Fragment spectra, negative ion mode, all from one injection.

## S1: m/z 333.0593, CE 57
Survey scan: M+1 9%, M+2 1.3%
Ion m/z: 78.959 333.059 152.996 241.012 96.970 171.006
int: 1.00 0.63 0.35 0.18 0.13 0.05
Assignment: The ion is C9H18O11P-. Estimated probability 1.00. Retention time: 590 s.
Annotated peaks: 78.959: O3P-; 96.970: H2O4P-; 152.996: C3H6O5P-; 171.006: C3H8O6P-; 241.012: C6H10O8P-; 333.059: precursor

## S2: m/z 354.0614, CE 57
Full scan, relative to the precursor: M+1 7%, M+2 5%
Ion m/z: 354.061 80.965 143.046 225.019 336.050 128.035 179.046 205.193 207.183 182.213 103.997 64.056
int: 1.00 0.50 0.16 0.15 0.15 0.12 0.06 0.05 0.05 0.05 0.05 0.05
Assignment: The ion is C10H16N3O9S-. Estimated probability 0.97. Retention time: 593 s.
Annotated peaks: 80.965: HO3S-; 128.035: C5H6NO3-; 143.046: C5H7N2O3-; 179.046: C8H7N2O3-; 225.019: C5H9N2O6S-; 336.050: C10H14N3O8S-; 354.061: precursor

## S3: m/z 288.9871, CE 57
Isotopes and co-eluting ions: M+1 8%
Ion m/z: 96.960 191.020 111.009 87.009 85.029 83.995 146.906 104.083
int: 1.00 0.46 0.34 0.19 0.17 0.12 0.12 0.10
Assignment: The ion is C6H9O11S-. Estimated probability 0.98. Retention time: 599 s.
Annotated peaks: 85.029: C4H5O2-; 87.009: C3H3O3-; 96.960: HO4S-; 111.009: C5H3O3-; 191.020: C6H7O7-

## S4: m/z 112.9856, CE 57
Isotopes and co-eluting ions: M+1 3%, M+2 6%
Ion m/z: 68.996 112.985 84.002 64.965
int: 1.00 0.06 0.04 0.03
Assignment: Likely formula C2HF3O2 ([M-H]-, ion C2F3O2-). Likely class: Carboxylic acids and derivatives. Estimated probability 0.92. Retention time: 626 s.
Structure candidates for C2HF3O2 [M-H]-, most likely first: Trifluoroacetic acid, O=C(O)C(F)(F)F, p=0.47; 2,2-difluoro-2-hydroxyacetyl fluoride, O=C(F)C(O)(F)F, p=0.09; difluoromethyl carbonofluoridate, O=C(F)OC(F)F, p=0.06; not listed, p=0.38
Annotated peaks: 68.996: CF3-; 112.985: precursor

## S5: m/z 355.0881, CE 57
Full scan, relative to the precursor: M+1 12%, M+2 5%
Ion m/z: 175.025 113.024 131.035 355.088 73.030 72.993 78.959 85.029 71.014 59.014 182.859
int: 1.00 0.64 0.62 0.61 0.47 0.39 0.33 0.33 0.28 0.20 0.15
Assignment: Likely formula C12H20O12 ([M-H]-, ion C12H19O12-). Estimated probability 0.96. Retention time: 584 s.
Annotated peaks: 59.014: C2H3O2-; 71.014: C3H3O2-; 72.993: C2HO3-; 73.030: C3H5O2-; 85.029: C4H5O2-; 113.024: C5H5O3-; 131.035: C5H7O4-; 175.025: C6H7O6-; 355.088: precursor

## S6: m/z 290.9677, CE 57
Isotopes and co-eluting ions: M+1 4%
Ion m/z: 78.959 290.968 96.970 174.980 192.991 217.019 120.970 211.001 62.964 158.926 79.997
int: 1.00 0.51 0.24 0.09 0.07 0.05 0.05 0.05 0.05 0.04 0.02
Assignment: Likely formula C5H10O10P2 ([M-H]-, ion C5H9O10P2-). Estimated probability 0.87. Retention time: 590 s.
Structure candidates for C5H10O10P2 [M-H]-, most likely first: 5-phospho-ribose cyclic-1,2-phosphate, O=P(O)(O)OCC1OC2OP(=O)(O)OC2C1O, p=0.17; O=C1COP(=O)(O)OP(=O)(O)OCC(O)C1O, p=0.05; not listed, p=0.78
Annotated peaks: 78.959: O3P-; 96.970: H2O4P-; 120.970: C2H2O4P-; 192.991: C5H6O6P-; 211.001: C5H8O7P-; 290.968: precursor

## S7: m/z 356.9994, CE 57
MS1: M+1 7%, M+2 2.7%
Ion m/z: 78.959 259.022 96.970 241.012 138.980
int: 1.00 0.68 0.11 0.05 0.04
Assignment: Likely formula C6H16O13P2 ([M-H]-, ion C6H15O13P2-). Estimated probability 0.91. Retention time: 580 s.
Structure candidates for C6H16O13P2 [M-H]-, most likely first: O=P(O)(O)OCC(O)C(O)C(O)C(O)C(O)OP(=O)(O)O (in silico), p=0.14; O=P(O)(O)OCC(O)C(O)C(O)C(O)(O)COP(=O)(O)O (in silico), p=0.03; not listed, p=0.83
Annotated peaks: 78.959: O3P-; 96.970: H2O4P-; 138.980: C2H4O5P-; 259.022: C6H12O9P-

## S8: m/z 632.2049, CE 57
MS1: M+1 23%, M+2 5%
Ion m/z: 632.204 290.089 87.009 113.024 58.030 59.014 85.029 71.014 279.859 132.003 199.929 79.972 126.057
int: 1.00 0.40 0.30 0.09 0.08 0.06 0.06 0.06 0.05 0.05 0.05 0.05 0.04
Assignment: [M-H]- of C23H39NO19: Glycan 3'-Sialyllactose, CC(=O)NC1C(O)CC(OC2C(O)C(CO)OC(OC3C(CO)OC(O)C(O)C3O)C2O)(C(=O)O)OC1C(O)C(O)CO, or an isomer much like it. Estimated probability 0.98. Retention time: 585 s.
Structure candidates for C23H39NO19 [M-H]-, most likely first: Glycan 3'-Sialyllactose, CC(=O)NC1C(O)CC(OC2C(O)C(CO)OC(OC3C(CO)OC(O)C(O)C3O)C2O)(C(=O)O)OC1C(O)C(O)CO, p=0.44; 3'-Sialyllactose, CC(=O)NC1C(O)CC(OC2C(O)C(CO)OC(OC(C(O)CO)C(O)C(O)C=O)C2O)(C(=O)O)OC1C(O)C(O)CO, p=0.24; CC(=O)NC1C(O)CC(OC2C(CO)OC(OC3C(CO)OC(O)C(O)C3O)C(O)C2O)(C(=O)O)OC1C(O)C(O)CO, p=0.08; CC(=O)NC1C(O)CC(OCC2OC(OC(C(O)CO)C(O)C(O)C=O)C(O)C(O)C2O)(C(=O)O)OC1C(O)C(O)CO, p=0.06; Glycan 6'-Sialyllactose, CC(=O)NC1C(O)CC(OCC2OC(OC3C(CO)OC(O)C(O)C3O)C(O)C(O)C2O)(C(=O)O)OC1C(O)C(O)CO, p=0.05; not listed, p=0.13
Annotated peaks: 58.030: C2H4NO-; 59.014: C2H3O2-; 71.014: C3H3O2-; 85.029: C4H5O2-; 87.009: C3H3O3-; 113.024: C5H5O3-; 290.089: C11H16NO8-; 632.204: precursor

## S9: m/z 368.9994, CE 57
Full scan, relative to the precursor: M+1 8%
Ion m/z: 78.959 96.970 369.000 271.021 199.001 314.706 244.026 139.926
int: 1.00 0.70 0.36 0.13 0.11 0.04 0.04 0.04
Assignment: Likely formula C7H16O13P2 ([M-H]-, ion C7H15O13P2-). Estimated probability 0.98. Retention time: 618 s.
Structure candidates for C7H16O13P2 [M-H]-, most likely first: sedoheptulose 1,7-bisphosphate, O=C(COP(=O)(O)O)C(O)C(O)C(O)C(O)COP(=O)(O)O, p=0.15; O=P(O)(O)OCC1OC(O)(COP(=O)(O)O)C(O)C(O)C1O (in silico), p=0.09; O=C(CO)C(O)C(O)C(O)C(O)COP(=O)(O)OP(=O)(O)O, p=0.06; glycero-manno-heptose 1,7-bisphosphate, O=P(O)(O)OCC(O)C1OC(OP(=O)(O)O)C(O)C(O)C1O, p=0.04; not listed, p=0.66
Annotated peaks: 78.959: O3P-; 96.970: H2O4P-; 199.001: C4H8O7P-; 369.000: precursor

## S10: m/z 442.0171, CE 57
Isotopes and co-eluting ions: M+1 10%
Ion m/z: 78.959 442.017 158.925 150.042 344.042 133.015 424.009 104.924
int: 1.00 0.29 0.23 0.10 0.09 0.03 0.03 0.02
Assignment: [M-H]- of Guanosine diphosphate (C10H15N5O11P2); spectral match. Nc1nc2c(ncn2C2OC(COP(=O)(O)OP(=O)(O)O)C(O)C2O)c(=O)[nH]1. Retention time: 619 s.
Annotated peaks: 78.959: O3P- metaphosphate; 150.042: C5H4N5O- from *n1cnc2c(=O)[nH]c(N)nc21; 442.017: precursor

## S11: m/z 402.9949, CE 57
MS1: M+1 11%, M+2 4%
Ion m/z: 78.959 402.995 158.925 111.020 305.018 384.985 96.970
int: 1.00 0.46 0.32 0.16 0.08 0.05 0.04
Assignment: C9H14N2O12P2, seen as [M-H]-. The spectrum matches Uridine 5'-diphosphate, O=c1ccn(C2OC(COP(=O)(O)OP(=O)(O)O)C(O)C2O)c(=O)[nH]1 (MSI level 2). Retention time: 605 s.
Annotated peaks: 78.959: O3P- metaphosphate; 96.970: H2O4P- dihydrogen phosphate; 111.020: C4H3N2O2- from *n1ccc(=O)[nH]c1=O; 305.018: C9H10N2O8P- from *P(=O)(O)OCC1OC(n2ccc(=O)[nH]c2=O)C(O)C1O; 384.985: C9H11N2O11P2-; 402.995: precursor

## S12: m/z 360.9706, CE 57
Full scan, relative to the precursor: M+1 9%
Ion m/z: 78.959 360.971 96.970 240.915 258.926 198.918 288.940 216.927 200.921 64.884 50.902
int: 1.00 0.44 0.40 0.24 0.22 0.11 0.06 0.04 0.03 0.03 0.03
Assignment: Likely formula C6H14O12P2 ([M+Na-2H]-, ion C6H12NaO12P2-). This ion alone may not settle the call. Estimated probability 0.92. Retention time: 615 s.
Annotated peaks: 78.959: O3P-; 96.970: H2O4P-; 198.918: H2NaO7P2-; 216.927: H4NaO8P2-; 240.915: H3O11P2-; 360.971: precursor

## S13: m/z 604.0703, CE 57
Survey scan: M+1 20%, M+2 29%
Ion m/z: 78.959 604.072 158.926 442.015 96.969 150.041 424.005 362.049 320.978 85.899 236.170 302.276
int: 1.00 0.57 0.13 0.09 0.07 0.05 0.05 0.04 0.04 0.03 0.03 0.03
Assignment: Putatively Guanosine diphosphate mannose (C16H25N5O16P2, [M-H]-): Nc1nc2c(ncn2C2OC(COP(=O)(O)OP(=O)(O)OC3OC(CO)C(O)C(O)C3O)C(O)C2O)c(=O)[nH]1 A positional isomer or stereoisomer could give the same spectrum. Retention time: 615 s.
Annotated peaks: 78.959: O3P-; 96.969: H2O4P-; 320.978: C6H11O11P2-; 362.049: C9H17NO12P-; 424.005: C9H16NO14P2-; 442.015: C9H18NO15P2-; 604.072: precursor

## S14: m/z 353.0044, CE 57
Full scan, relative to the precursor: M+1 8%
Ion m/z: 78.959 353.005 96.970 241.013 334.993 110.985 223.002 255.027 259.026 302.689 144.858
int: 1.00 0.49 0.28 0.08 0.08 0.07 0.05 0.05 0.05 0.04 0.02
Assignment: Likely formula C7H16O12P2 ([M-H]-, ion C7H15O12P2-). Estimated probability 0.98. Retention time: 607 s.
Structure candidates for C7H16O12P2 [M-H]-, most likely first: COP(=O)(O)OC1C(O)C(O)C(O)C(O)C1OP(=O)(O)O (in silico), p=0.07; COC1C(O)C(O)C(OP(=O)(O)O)C(O)C1OP(=O)(O)O, p=0.06; COP(=O)(O)OC1C(O)C(O)C(OP(=O)(O)O)C(O)C1O (in silico), p=0.04; COP(=O)(O)OC1C(O)C(O)C(O)C(OP(=O)(O)O)C1O (in silico), p=0.03; not listed, p=0.80
Annotated peaks: 78.959: O3P-; 96.970: H2O4P-; 110.985: CH4O4P-; 223.002: C6H8O7P-; 241.013: C6H10O8P-; 255.027: C7H12O8P-; 334.993: C7H13O11P2-; 353.005: precursor

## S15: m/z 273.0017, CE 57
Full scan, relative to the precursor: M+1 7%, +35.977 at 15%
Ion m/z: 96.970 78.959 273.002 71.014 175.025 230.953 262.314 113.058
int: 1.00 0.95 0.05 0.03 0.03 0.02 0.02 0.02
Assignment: Likely formula C6H11O10P ([M-H]-, ion C6H10O10P-). Likely class: Organooxygen compounds. Estimated probability 0.98. Retention time: 603 s.
Structure candidates for C6H11O10P [M-H]-, most likely first: glucuronic acid 1-phosphate, O=C(O)C1OC(OP(=O)(O)O)C(O)C(O)C1O, p=0.12; 6-phospho-2-dehydro-gluconate, O=C(O)C(=O)C(O)C(O)C(O)COP(=O)(O)O, p=0.10; 2,3,4-trihydroxy-6-oxo-5-phosphonooxyhexanoic acid, O=CC(OP(=O)(O)O)C(O)C(O)C(O)C(=O)O, p=0.06; 4,5,6-trihydroxy-2-oxo-3-phosphonooxyhexanoic acid, O=C(O)C(=O)C(OP(=O)(O)O)C(O)C(O)CO, p=0.04; not listed, p=0.68
Annotated peaks: 78.959: O3P-; 96.970: H2O4P-; 273.002: precursor

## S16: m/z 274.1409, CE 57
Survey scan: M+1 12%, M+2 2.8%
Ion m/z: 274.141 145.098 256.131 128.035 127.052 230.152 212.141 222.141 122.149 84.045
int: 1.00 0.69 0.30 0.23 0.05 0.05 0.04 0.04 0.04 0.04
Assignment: The ion is C11H20N3O5-. Estimated probability 1.00. Retention time: 588 s.
Annotated peaks: 84.045: C4H6NO-; 127.052: C5H7N2O2-; 128.035: C5H6NO3-; 145.098: C6H13N2O2-; 230.152: C10H20N3O3-; 256.131: C11H18N3O4-; 274.141: precursor

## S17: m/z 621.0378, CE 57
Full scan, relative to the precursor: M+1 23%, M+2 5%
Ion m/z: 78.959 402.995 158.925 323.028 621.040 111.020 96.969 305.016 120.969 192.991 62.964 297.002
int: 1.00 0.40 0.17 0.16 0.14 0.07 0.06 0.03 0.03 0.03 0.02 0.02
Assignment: Likely formula C17H24N2O19P2 ([M-H]-, ion C17H23N2O19P2-). Estimated probability 0.97. Retention time: 603 s.
Structure candidates for C17H24N2O19P2 [M-H]-, most likely first: CC(=O)OC1C(C(=O)O)OC(OP(=O)(O)OP(=O)(O)OCC2OC(n3ccc(=O)[nH]c3=O)C(O)C2O)C(O)C1O (in silico), p=0.07; CC(=O)OC1C(OP(=O)(O)OP(=O)(O)OCC2OC(n3ccc(=O)[nH]c3=O)C(O)C2O)OC(C(=O)O)C(O)C1O (in silico), p=0.06; CC(=O)OC1C(O)C(OP(=O)(O)OP(=O)(O)OCC2OC(n3ccc(=O)[nH]c3=O)C(O)C2O)OC(C(=O)O)C1O (in silico), p=0.04; not listed, p=0.83
Annotated peaks: 78.959: O3P-; 96.969: H2O4P-; 111.020: C4H3N2O2-; 323.028: C9H12N2O9P-; 621.040: precursor

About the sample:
Organism: Homo sapiens; Rickettsia parkeri
Instrument: Thermo Q Exactive HF hybrid Orbitrap
Strain: A549
Material: A549 cells
Treatment: Rickettsia parkeri infection
Time: 4 days
This injection: genotype: Rickettsia parkeri & human
Study: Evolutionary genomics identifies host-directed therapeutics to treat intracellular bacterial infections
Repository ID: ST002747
